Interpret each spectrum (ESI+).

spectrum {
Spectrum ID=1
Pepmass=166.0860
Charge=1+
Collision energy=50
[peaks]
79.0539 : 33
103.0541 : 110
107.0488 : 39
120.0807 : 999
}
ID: C9H11NO2, seen as [M+H]+; assigned to Phenylalanine, NC(Cc1ccccc1)C(=O)O. Likely class: Carboxylic acids and derivatives. It comes off at 9.3 min.
Fragment ions: 103.0541 = C8H7+ (loss of CH5NO2); 120.0807 = C8H10N+ phenylalanine immonium
Possible structures for C9H11NO2 [M+H]+ (probability): Phenylalanine, NC(Cc1ccccc1)C(=O)O (95%); not listed (5%)

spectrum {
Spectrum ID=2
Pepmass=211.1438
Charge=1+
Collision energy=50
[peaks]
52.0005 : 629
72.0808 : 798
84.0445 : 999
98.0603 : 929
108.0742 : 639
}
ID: The ion is C11H19N2O2+. It comes off at 9.3 min.
Fragment ions: 72.0808 = C4H10N+; 84.0445 = C4H6NO+; 98.0603 = C5H8NO+

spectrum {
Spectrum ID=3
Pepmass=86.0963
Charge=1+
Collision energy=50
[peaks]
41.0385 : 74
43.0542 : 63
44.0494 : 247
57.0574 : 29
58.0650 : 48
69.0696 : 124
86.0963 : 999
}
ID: The ion is C5H12N+. It comes off at 9.3 min.
Fragment ions: 41.0385 = C3H5+ (loss of C2H7N); 43.0542 = C3H7+ (loss of C2H5N); 44.0494 = C2H6N+ (loss of C3H6); 58.0650 = C3H8N+ (loss of C2H4); 69.0696 = C5H9+ (loss of NH3); 86.0963 = C5H12N+ (precursor)

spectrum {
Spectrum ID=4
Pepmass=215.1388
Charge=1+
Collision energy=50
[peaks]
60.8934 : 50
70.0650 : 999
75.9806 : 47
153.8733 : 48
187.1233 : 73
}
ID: The ion is C10H19N2O3+. Likely class: Carboxylic acids and derivatives. It comes off at 9.3 min.
Fragment ions: 70.0650 = C4H8N+

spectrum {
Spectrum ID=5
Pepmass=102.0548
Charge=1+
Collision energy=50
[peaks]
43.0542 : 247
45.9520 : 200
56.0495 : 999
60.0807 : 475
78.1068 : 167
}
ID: The ion is C4H8NO2+. Possibly formed in the source. It comes off at 9.3 min.
Fragment ions: 43.0542 = C3H7+ (loss of CHNO2); 56.0495 = C3H6N+ (loss of CH2O2)

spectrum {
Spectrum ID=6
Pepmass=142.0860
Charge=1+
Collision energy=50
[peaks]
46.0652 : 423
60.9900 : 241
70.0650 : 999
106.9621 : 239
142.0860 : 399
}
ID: The ion is C7H12NO2+. It comes off at 9.3 min.
Fragment ions: 46.0652 = C2H8N+ (loss of C5H4O2); 70.0650 = C4H8N+ (loss of C3H4O2); 142.0860 = C7H12NO2+ (precursor)

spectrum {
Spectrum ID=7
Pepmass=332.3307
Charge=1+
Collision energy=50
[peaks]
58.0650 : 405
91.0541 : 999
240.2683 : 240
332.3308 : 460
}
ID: [M]+ of C23H42N: Benzyl-dimethyl-tetradecylammonium, CCCCCCCCCCCCCC[N+](C)(C)Cc1ccccc1, or an isomer much like it. Likely class: Benzene and substituted derivatives. It comes off at 9.3 min.
Fragment ions: 58.0650 = C3H8N+; 91.0541 = C7H7+; 240.2683 = C16H34N+ (loss of C7H8); 332.3308 = C23H42N+ (precursor)
Possible structures for C23H42N [M]+ (probability): Benzyl-dimethyl-tetradecylammonium, CCCCCCCCCCCCCC[N+](C)(C)Cc1ccccc1 (97%); not listed (3%)

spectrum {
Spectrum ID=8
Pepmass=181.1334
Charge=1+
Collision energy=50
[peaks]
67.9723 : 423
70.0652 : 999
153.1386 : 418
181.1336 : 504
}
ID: The ion is C10H17N2O+. It comes off at 9.3 min.
Fragment ions: 70.0652 = C4H8N+; 153.1386 = C9H17N2+ (loss of CO); 181.1336 = C10H17N2O+ (precursor)
Possible structures for C10H16N2O [M+H]+ (probability): 2-(3,4-dihydro-2H-pyrrol-4-yl)piperidine-1-carbaldehyde, O=CN1CCCCC1C1C=NCC1 (9%); Smipine, O=CN1CCCCC1C1=NCCC1 (7%); not listed (84%)

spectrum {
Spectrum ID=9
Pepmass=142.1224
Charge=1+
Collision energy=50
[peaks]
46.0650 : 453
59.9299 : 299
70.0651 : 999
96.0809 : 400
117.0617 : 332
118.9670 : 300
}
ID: The ion is C8H16NO+. It comes off at 9.3 min.
Fragment ions: 46.0650 = C2H8N+ (loss of C6H8O); 70.0651 = C4H8N+ (loss of C4H8O); 96.0809 = C6H10N+ (loss of C2H6O)

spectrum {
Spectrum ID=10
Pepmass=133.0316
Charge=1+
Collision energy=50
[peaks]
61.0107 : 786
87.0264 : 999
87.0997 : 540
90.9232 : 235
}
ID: The ion is C5H9O2S+. It comes off at 9.3 min.
Fragment ions: 61.0107 = C2H5S+ (loss of C3H4O2); 87.0264 = C4H7S+ (loss of CH2O2)

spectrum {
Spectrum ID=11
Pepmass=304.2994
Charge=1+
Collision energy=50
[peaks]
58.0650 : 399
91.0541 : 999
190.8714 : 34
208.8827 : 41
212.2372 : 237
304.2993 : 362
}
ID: The ion is C21H38N+. Likely class: Benzene and substituted derivatives. It comes off at 9.4 min.
Fragment ions: 58.0650 = C3H8N+; 91.0541 = C7H7+; 212.2372 = C14H30N+ (loss of C7H8); 304.2993 = C21H38N+ (precursor)

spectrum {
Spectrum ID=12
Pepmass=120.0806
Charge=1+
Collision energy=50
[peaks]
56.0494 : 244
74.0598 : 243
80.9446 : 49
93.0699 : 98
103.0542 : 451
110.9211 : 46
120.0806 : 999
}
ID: The ion is C8H10N+. Possibly formed in the source. It comes off at 9.4 min.
Fragment ions: 56.0494 = C3H6N+ (loss of C5H4); 93.0699 = C7H9+ (loss of HCN); 103.0542 = C8H7+ (loss of NH3); 120.0806 = C8H10N+ (precursor)

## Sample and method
MS platform: Thermo Orbitrap Exploris 240
Run type: blank
Sample: material: Bacterial cells
Study: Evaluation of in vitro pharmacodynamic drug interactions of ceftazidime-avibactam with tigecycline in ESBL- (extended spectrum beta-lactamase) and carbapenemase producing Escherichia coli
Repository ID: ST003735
